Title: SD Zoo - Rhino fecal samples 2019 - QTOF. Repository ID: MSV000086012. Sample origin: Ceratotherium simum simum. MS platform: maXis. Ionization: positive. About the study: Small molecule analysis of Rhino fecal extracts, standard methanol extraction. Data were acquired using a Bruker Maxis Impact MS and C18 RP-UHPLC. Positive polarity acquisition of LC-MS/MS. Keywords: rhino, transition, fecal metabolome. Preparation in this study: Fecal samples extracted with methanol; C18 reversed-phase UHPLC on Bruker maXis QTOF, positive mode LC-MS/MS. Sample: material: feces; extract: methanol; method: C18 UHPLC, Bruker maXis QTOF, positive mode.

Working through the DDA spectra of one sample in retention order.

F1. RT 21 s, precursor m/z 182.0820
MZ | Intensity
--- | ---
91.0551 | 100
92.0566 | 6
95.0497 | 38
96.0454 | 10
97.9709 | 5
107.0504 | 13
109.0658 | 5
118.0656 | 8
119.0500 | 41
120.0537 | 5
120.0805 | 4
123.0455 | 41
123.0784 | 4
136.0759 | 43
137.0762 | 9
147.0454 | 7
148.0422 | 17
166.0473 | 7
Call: Level 3: C9H11NO3 | [M+H]+ | Tyrosine or isomer | NC(Cc1ccc(O)cc1)C(=O)O Ambiguous: 3-Hydroxyphenylalanine (NC(Cc1cccc(O)c1)C(=O)O) fits too.
Peak assignments: m/z 91.0551 C7H7+ (loss of C2H5NO3) | m/z 95.0497 C6H7O+ (loss of C3H5NO2) | m/z 107.0504 C7H7O+ (loss of C2H5NO2) | m/z 119.0500 C8H7O+ (loss of CH5NO2) | m/z 123.0455 C7H7O2+ (loss of C2H5NO) | m/z 136.0759 C8H10NO+ (loss of CH2O2)

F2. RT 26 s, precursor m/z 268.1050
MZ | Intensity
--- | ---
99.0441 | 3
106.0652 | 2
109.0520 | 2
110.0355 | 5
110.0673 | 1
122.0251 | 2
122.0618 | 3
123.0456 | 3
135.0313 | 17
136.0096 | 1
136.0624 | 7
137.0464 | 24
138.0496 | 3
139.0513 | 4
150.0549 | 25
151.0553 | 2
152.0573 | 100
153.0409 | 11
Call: Likely formula C10H13N5O4 ([M+H]+, ion C10H14N5O4+).
Peak assignments: m/z 110.0355 C4H4N3O+ | m/z 135.0313 C5H3N4O+ | m/z 136.0624 C5H6N5+ | m/z 137.0464 C5H5N4O+ | m/z 150.0549 C8H8NO2+ | m/z 152.0573 C5H6N5O+ | m/z 153.0409 C5H5N4O2+
Possible structures for C10H13N5O4 [M+H]+ (probability): 2'-Deoxyguanosine, N=c1nc(O)c2ncn(C3CC(O)C(CO)O3)c2[nH]1 (30%) | Nc1nc(=O)c2ncn(C3OC(CO)CC3O)c2[nH]1 (6%) | other (64%)

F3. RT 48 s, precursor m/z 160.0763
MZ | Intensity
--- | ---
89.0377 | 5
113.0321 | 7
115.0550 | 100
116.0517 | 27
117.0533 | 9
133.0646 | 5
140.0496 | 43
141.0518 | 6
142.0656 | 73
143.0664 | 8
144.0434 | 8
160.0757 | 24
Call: Likely formula C10H9NO ([M+H]+, ion C10H10NO+).
Peak assignments: m/z 89.0377 C7H5+ (loss of C3H5NO) | m/z 115.0550 C9H7+ (loss of CH3NO) | m/z 133.0646 C9H9O+ (loss of HCN) | m/z 142.0656 C10H8N+ (loss of H2O) | m/z 160.0757 C10H10NO+ (precursor)

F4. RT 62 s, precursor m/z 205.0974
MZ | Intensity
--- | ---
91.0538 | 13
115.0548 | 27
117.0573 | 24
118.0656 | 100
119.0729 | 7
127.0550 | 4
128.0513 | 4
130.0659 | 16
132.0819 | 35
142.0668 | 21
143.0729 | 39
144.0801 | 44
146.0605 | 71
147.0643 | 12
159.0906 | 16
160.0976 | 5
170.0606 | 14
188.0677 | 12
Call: Level 2: Tryptophan | C11H12N2O2 | [M+H]+ | c1ccc2c(CC(N)C(=O)O)c[nH]c2c1.
Peak assignments: m/z 91.0538 C7H7+ | m/z 115.0548 C9H7+ (loss of C2H6N2O2) | m/z 117.0573 C8H7N+• | m/z 118.0656 C8H8N+ (*c1c[nH]c2ccccc12) | m/z 127.0550 C10H7+ (loss of CH6N2O2) | m/z 130.0659 C9H8N+ indolylmethyl (quinolinium) | m/z 132.0819 C9H10N+ (*Cc1c[nH]c2ccccc12) | m/z 143.0729 C10H9N+• | m/z 144.0801 C10H10N+ (loss of CH3NO2) | m/z 146.0605 C9H8NO+ (loss of C2H5NO) | m/z 170.0606 C11H8NO+ (loss of H2O + NH3)

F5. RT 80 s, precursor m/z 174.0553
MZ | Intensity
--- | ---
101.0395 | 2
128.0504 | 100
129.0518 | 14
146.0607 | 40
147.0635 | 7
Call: Composition C10H8NO2+; not identified further.
Peak assignments: m/z 128.0504 C9H6N+ (loss of CH2O2) | m/z 146.0607 C9H8NO+ (loss of CO)
Possible structures for C10H9NO3 [M+H-H2O]+ (probability): (2-oxo-2,3-dihydro-1H-indol-3-yl)acetic acid, O=C(O)CC1C(O)=Nc2ccccc21 (30%) | other (70%)

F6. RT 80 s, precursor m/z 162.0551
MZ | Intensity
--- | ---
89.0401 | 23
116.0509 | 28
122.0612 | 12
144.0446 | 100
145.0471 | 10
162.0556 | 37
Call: Likely formula C9H7NO2 ([M+H]+, ion C9H8NO2+).
Peak assignments: m/z 116.0509 C8H6N+ (loss of CH2O2) | m/z 144.0446 C9H6NO+ (loss of H2O) | m/z 162.0556 C9H8NO2+ (precursor)
Possible structures for C9H7NO2 [M+H]+ (probability): 2,4-Quinolinediol, Oc1cc(O)c2ccccc2n1 (19%) | 2,8-Quinolinediol, O=c1ccc2cccc(O)c2[nH]1 (6%) | quinoline-2,6-diol, Oc1ccc2nc(O)ccc2c1 (4%) | 7-hydroxy-1H-quinolin-2-one, O=c1ccc2ccc(O)cc2[nH]1 (4%) | other (67%)

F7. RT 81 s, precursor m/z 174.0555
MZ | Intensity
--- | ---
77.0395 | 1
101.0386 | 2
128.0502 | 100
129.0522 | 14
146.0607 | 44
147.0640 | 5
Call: Composition C10H8NO2+; not identified further.
Peak assignments: m/z 128.0502 C9H6N+ (loss of CH2O2) | m/z 146.0607 C9H8NO+ (loss of CO)
Possible structures for C10H9NO3 [M+H-H2O]+ (probability): (2-oxo-2,3-dihydro-1H-indol-3-yl)acetic acid, O=C(O)CC1C(O)=Nc2ccccc21 (30%) | other (70%)

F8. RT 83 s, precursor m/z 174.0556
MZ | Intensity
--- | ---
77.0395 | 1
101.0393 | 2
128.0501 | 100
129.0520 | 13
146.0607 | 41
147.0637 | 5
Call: Composition C10H8NO2+; not identified further.
Peak assignments: m/z 128.0501 C9H6N+ (loss of CH2O2) | m/z 146.0607 C9H8NO+ (loss of CO)
Possible structures for C10H9NO3 [M+H-H2O]+ (probability): (2-oxo-2,3-dihydro-1H-indol-3-yl)acetic acid, O=C(O)CC1C(O)=Nc2ccccc21 (30%) | other (70%)

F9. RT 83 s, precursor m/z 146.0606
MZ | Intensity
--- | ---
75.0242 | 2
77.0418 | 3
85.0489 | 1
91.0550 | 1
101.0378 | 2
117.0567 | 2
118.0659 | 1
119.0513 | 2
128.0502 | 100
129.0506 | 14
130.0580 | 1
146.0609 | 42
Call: Composition C9H8NO+; not identified further. Possibly formed in the source.
Peak assignments: m/z 128.0502 C9H6N+ (loss of H2O) | m/z 146.0609 C9H8NO+ (precursor)

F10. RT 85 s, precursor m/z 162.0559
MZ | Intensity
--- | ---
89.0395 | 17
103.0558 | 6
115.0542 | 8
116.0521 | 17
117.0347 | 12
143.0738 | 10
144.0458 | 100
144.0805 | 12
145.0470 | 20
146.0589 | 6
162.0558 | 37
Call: Likely formula C9H7NO2 ([M+H]+, ion C9H8NO2+).
Peak assignments: m/z 89.0395 C7H5+ (loss of C2H3NO2) | m/z 117.0347 C8H5O+ (loss of CH3NO) | m/z 144.0458 C9H6NO+ (loss of H2O) | m/z 162.0558 C9H8NO2+ (precursor)
Possible structures for C9H7NO2 [M+H]+ (probability): 2,4-Quinolinediol, Oc1cc(O)c2ccccc2n1 (19%) | 2,8-Quinolinediol, O=c1ccc2cccc(O)c2[nH]1 (6%) | quinoline-2,6-diol, Oc1ccc2nc(O)ccc2c1 (4%) | 7-hydroxy-1H-quinolin-2-one, O=c1ccc2ccc(O)cc2[nH]1 (4%) | other (67%)

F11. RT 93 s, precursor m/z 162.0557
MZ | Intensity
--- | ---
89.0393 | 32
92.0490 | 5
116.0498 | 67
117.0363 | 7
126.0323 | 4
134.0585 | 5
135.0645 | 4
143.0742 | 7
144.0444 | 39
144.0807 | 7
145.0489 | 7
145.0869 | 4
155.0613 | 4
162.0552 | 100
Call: Composition C9H8NO2+; not identified further. Possibly formed in the source.
Peak assignments: m/z 89.0393 C7H5+ (loss of C2H3NO2) | m/z 92.0490 C6H6N+ (loss of C3H2O2) | m/z 116.0498 C8H6N+ (loss of CH2O2) | m/z 144.0444 C9H6NO+ (loss of H2O) | m/z 162.0552 C9H8NO2+ (precursor)

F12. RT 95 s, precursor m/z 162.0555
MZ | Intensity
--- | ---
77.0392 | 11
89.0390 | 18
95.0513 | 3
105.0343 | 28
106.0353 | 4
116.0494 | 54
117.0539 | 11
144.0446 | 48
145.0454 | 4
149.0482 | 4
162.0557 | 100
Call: Composition C9H8NO2+; not identified further. Class: Quinolines and derivatives.
Peak assignments: m/z 77.0392 C6H5+ (loss of C3H3NO2) | m/z 89.0390 C7H5+ (loss of C2H3NO2) | m/z 105.0343 C7H5O+ (loss of C2H3NO) | m/z 116.0494 C8H6N+ (loss of CH2O2) | m/z 144.0446 C9H6NO+ (loss of H2O) | m/z 162.0557 C9H8NO2+ (precursor)

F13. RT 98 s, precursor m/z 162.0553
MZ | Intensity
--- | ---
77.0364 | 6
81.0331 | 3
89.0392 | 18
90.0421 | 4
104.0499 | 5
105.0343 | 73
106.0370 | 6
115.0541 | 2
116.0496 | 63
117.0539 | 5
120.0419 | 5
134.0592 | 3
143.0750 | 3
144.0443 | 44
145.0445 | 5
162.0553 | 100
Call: Likely formula C9H7NO2 ([M+H]+, ion C9H8NO2+).
Peak assignments: m/z 89.0392 C7H5+ (loss of C2H3NO2) | m/z 104.0499 C7H6N+ (loss of C2H2O2) | m/z 105.0343 C7H5O+ (loss of C2H3NO) | m/z 116.0496 C8H6N+ (loss of CH2O2) | m/z 144.0443 C9H6NO+ (loss of H2O) | m/z 162.0553 C9H8NO2+ (precursor)

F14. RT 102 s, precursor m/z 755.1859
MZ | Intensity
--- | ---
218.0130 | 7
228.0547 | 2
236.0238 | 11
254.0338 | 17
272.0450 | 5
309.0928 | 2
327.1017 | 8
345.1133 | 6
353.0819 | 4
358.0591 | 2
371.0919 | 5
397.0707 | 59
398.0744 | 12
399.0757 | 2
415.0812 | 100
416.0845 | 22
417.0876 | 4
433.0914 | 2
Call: Unassigned.

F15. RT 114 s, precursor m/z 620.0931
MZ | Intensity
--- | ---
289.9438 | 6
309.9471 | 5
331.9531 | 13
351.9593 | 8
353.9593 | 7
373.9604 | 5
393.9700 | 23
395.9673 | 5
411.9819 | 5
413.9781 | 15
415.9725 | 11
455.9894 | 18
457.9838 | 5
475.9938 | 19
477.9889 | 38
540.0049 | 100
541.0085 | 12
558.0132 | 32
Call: No confident match or formula.

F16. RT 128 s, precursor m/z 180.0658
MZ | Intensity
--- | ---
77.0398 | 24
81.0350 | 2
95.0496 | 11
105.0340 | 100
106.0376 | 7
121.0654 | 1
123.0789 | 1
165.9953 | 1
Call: Composition C9H10NO3+; not identified further.
Peak assignments: m/z 77.0398 C6H5+ | m/z 95.0496 C6H7O+ (loss of C3H3NO2) | m/z 105.0340 C7H5O+ (loss of C2H5NO2)

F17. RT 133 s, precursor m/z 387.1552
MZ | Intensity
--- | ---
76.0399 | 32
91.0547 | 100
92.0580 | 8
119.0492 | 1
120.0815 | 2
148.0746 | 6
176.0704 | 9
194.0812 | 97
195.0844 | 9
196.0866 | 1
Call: Composition C20H23N2O6+; not identified further.
Peak assignments: m/z 76.0399 C2H6NO2+ | m/z 91.0547 C7H7+ | m/z 176.0704 C10H10NO2+ | m/z 194.0812 C10H12NO3+

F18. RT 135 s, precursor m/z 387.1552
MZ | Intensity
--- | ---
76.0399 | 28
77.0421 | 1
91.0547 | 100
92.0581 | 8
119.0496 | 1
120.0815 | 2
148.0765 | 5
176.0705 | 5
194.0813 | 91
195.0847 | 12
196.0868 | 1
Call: Composition C20H23N2O6+; not identified further.
Peak assignments: m/z 76.0399 C2H6NO2+ | m/z 91.0547 C7H7+ | m/z 148.0765 C9H10NO+ | m/z 176.0705 C10H10NO2+ | m/z 194.0813 C10H12NO3+

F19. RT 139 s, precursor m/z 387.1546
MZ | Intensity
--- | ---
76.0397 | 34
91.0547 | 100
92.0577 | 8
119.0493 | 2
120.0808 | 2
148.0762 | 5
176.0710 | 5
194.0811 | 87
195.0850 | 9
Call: Composition C20H23N2O6+; not identified further.
Peak assignments: m/z 76.0397 C2H6NO2+ | m/z 91.0547 C7H7+ | m/z 148.0762 C9H10NO+ | m/z 176.0710 C10H10NO2+ | m/z 194.0811 C10H12NO3+

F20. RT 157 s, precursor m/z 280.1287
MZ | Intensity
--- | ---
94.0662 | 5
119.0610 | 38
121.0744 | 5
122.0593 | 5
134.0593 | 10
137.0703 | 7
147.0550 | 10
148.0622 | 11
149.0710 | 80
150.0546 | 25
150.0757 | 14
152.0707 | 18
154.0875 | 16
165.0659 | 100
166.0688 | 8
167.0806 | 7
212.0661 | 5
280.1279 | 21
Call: Composition C13H18N3O4+; not identified further.
Peak assignments: m/z 94.0662 C6H8N+ | m/z 119.0610 C7H7N2+ | m/z 122.0593 C7H8NO+ | m/z 134.0593 C8H8NO+ | m/z 137.0703 C7H9N2O+ | m/z 147.0550 C8H7N2O+ | m/z 149.0710 C8H9N2O+ | m/z 150.0546 C8H8NO2+ | m/z 152.0707 C8H10NO2+ | m/z 154.0875 C8H12NO2+ | m/z 165.0659 C8H9N2O2+ | m/z 212.0661 C8H10N3O4+ (loss of C5H8) | m/z 280.1279 C13H18N3O4+ (precursor)
Possible structures for C13H17N3O4 [M+H]+ (probability): Cc1ncc(CO)c(C=NN2CCCC2C(=O)O)c1O (in silico) (12%) | other (88%)

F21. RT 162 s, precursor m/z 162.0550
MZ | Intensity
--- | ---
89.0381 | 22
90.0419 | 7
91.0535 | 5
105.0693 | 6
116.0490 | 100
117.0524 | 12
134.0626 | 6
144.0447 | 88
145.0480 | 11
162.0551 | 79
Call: Likely formula C9H7NO2 ([M+H]+, ion C9H8NO2+).
Peak assignments: m/z 89.0381 C7H5+ (loss of C2H3NO2) | m/z 91.0535 C7H7+ (loss of C2HNO2) | m/z 116.0490 C8H6N+ (loss of CH2O2) | m/z 144.0447 C9H6NO+ (loss of H2O) | m/z 162.0551 C9H8NO2+ (precursor)

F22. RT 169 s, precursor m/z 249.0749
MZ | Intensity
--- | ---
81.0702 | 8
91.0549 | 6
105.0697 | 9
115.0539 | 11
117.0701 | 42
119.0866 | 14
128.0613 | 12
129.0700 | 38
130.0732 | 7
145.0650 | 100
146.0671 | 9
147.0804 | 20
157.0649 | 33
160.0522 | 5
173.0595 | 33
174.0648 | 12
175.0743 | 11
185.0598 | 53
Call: Likely formula C13H12O5 ([M+H]+, ion C13H13O5+).
Peak assignments: m/z 81.0702 C6H9+ | m/z 91.0549 C7H7+ | m/z 105.0697 C8H9+ | m/z 115.0539 C9H7+ | m/z 117.0701 C9H9+ | m/z 119.0866 C9H11+ | m/z 128.0613 C10H8+• | m/z 129.0700 C10H9+ | m/z 145.0650 C10H9O+ | m/z 147.0804 C10H11O+ | m/z 157.0649 C11H9O+ (loss of C2H4O4) | m/z 173.0595 C11H9O2+ (loss of C2H4O3) | m/z 185.0598 C12H9O2+ (loss of CH2O2 + H2O)

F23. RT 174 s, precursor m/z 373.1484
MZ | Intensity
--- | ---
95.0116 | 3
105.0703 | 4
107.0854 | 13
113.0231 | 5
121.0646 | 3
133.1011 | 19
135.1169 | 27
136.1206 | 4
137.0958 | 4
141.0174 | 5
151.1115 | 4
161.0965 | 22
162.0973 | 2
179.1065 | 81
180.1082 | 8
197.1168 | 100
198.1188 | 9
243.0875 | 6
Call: Likely formula C17H24O9 ([M+H]+, ion C17H25O9+).
Peak assignments: m/z 107.0854 C8H11+ | m/z 113.0231 C5H5O3+ | m/z 133.1011 C10H13+ | m/z 135.1169 C10H15+ | m/z 137.0958 C9H13O+ | m/z 151.1115 C10H15O+ | m/z 161.0965 C11H13O+ | m/z 179.1065 C11H15O2+ | m/z 197.1168 C11H17O3+ | m/z 243.0875 C11H15O6+
Possible structures for C17H24O9 [M+H]+ (probability): CC1(C)CC(OC2OC(C(=O)O)C(O)C(O)C2O)CC2(C)OC(=O)C=C12 (in silico) (16%) | other (84%)

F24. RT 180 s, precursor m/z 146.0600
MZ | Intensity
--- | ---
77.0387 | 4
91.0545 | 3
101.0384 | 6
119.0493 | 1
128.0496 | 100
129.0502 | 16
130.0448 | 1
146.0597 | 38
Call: Composition C9H8NO+; not identified further.
Peak assignments: m/z 101.0384 C8H5+ (loss of CH3NO) | m/z 128.0496 C9H6N+ (loss of H2O) | m/z 146.0597 C9H8NO+ (precursor)

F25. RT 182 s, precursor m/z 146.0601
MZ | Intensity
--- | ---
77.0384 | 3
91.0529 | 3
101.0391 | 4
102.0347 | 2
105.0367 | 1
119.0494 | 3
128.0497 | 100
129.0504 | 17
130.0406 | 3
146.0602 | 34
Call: Composition C9H8NO+; not identified further.
Peak assignments: m/z 101.0391 C8H5+ (loss of CH3NO) | m/z 128.0497 C9H6N+ (loss of H2O) | m/z 146.0602 C9H8NO+ (precursor)

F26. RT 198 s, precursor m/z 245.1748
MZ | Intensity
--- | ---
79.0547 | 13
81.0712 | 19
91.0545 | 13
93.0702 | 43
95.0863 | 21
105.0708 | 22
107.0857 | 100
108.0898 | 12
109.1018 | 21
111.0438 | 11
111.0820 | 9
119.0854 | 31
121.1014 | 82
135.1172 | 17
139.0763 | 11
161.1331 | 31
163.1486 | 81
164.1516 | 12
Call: Likely formula C13H24O4 ([M+H]+, ion C13H25O4+). Class: Prenol lipids.
Peak assignments: m/z 79.0547 C6H7+ | m/z 81.0712 C6H9+ | m/z 91.0545 C7H7+ | m/z 93.0702 C7H9+ | m/z 95.0863 C7H11+ | m/z 105.0708 C8H9+ | m/z 107.0857 C8H11+ | m/z 109.1018 C8H13+ | m/z 111.0438 C6H7O2+ | m/z 119.0854 C9H11+ | m/z 121.1014 C9H13+ | m/z 135.1172 C10H15+ | m/z 161.1331 C12H17+ (loss of CH8O4) | m/z 163.1486 C12H19+ (loss of CH6O4)

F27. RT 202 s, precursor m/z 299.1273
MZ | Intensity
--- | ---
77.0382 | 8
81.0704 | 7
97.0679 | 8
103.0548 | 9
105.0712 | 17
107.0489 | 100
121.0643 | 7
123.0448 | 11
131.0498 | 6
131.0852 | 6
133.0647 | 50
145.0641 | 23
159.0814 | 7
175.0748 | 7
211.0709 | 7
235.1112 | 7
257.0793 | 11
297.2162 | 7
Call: Enterolactone, O=C1OCC(Cc2cccc(O)c2)C1Cc1cccc(O)c1 or a close isomer (C18H18O4, [M+H]+).
Peak assignments: m/z 77.0382 C6H5+ | m/z 81.0704 C6H9+ | m/z 103.0548 C8H7+ | m/z 105.0712 C8H9+ | m/z 107.0489 C7H7O+ | m/z 121.0643 C8H9O+ | m/z 123.0448 C7H7O2+ | m/z 131.0498 C9H7O+ | m/z 131.0852 C10H11+ | m/z 133.0647 C9H9O+ | m/z 145.0641 C10H9O+ | m/z 159.0814 C11H11O+ | m/z 175.0748 C11H11O2+ | m/z 235.1112 C17H15O+ (loss of CH2O2 + H2O)
Possible structures for C18H18O4 [M+H]+ (probability): Enterolactone, O=C1OCC(Cc2cccc(O)c2)C1Cc1cccc(O)c1 (48%) | 3,4-bis[(4-hydroxyphenyl)methyl]oxolan-2-one, O=C1OCC(Cc2ccc(O)cc2)C1Cc1ccc(O)cc1 (6%) | other (46%)

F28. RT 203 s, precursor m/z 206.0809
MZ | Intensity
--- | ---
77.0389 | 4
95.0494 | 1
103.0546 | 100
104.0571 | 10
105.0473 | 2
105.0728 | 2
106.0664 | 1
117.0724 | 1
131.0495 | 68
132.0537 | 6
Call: Composition C11H12NO3+; not identified further.
Peak assignments: m/z 77.0389 C6H5+ | m/z 103.0546 C8H7+ | m/z 131.0495 C9H7O+ (loss of C2H5NO2)

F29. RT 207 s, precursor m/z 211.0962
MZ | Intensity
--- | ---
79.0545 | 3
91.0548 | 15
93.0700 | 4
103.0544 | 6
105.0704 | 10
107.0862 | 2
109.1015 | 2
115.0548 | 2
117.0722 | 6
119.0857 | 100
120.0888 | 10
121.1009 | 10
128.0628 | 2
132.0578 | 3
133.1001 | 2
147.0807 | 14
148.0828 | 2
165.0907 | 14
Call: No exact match. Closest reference: Piliformic-acid, CCCCCC=C(C(=O)O)C(C)C(=O)O ([M+H]+ 215.1278), shifted by -4.0313 (-H4). (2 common, 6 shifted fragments) That gives C11H14O4 ([M+H]+). The formula is firmer than the structure.
Peak assignments: m/z 91.0548 C7H7+ | m/z 103.0544 C8H7+ | m/z 105.0704 C8H9+ | m/z 107.0862 C8H11+ | m/z 119.0857 C9H11+ (loss of C2H4O4) | m/z 147.0807 C10H11O+ (loss of CH2O2 + H2O)
